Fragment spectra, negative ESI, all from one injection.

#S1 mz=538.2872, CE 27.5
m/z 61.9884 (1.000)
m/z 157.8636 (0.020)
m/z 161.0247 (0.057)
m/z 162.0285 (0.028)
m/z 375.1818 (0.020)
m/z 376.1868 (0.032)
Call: Not annotated.

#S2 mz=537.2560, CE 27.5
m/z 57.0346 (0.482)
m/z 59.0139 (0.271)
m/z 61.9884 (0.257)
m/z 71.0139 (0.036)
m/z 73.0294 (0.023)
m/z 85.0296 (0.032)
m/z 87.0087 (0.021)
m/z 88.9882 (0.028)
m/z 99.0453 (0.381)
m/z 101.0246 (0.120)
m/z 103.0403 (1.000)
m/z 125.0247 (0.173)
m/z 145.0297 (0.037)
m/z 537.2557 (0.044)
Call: Ion formula C24H41O13-; adduct and structure open.

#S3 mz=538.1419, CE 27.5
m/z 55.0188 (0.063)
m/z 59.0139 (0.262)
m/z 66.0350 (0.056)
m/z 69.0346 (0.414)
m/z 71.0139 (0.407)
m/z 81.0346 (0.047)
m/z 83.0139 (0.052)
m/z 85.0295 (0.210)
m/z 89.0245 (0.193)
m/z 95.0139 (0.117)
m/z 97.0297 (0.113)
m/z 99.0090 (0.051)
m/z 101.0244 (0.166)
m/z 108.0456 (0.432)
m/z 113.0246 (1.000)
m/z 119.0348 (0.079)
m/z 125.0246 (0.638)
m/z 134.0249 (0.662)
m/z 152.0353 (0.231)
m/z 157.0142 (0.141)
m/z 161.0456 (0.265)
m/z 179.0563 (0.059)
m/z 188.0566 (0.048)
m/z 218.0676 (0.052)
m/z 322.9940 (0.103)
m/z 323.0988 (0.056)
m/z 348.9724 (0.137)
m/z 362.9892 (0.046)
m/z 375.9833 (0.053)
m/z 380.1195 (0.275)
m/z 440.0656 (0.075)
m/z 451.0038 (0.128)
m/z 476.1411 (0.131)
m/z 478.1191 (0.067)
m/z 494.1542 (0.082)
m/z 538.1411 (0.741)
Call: Ion formula probably C20H28NO16-.

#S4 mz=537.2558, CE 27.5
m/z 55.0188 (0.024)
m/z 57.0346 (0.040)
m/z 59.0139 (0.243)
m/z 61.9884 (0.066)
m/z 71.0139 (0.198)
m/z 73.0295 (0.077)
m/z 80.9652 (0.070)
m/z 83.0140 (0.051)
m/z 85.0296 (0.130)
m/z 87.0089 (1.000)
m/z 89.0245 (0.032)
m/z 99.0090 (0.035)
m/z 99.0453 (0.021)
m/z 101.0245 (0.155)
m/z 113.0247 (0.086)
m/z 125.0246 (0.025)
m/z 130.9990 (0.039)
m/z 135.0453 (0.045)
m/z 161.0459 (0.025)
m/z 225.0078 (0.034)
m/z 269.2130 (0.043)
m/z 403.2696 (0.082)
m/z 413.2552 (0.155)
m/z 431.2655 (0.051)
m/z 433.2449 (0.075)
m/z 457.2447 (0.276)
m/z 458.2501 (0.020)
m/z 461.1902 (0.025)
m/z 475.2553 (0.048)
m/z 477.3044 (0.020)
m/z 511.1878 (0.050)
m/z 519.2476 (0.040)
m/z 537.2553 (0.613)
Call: C24H41O13-; most likely C24H42O13 as [M-H]-. No structure assigned.

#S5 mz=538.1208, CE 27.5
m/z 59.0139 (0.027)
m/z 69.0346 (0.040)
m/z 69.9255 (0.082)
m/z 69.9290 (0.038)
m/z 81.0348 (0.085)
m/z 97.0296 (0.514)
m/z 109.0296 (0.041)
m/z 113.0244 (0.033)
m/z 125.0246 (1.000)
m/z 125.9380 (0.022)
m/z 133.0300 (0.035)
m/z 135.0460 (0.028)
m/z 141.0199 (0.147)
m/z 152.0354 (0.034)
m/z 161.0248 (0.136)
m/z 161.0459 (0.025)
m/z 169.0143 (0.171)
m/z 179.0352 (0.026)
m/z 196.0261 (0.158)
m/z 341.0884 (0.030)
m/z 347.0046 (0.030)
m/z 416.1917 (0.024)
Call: C23H24NO14-; most likely C23H25NO14 as [M-H]-. No structure assigned.
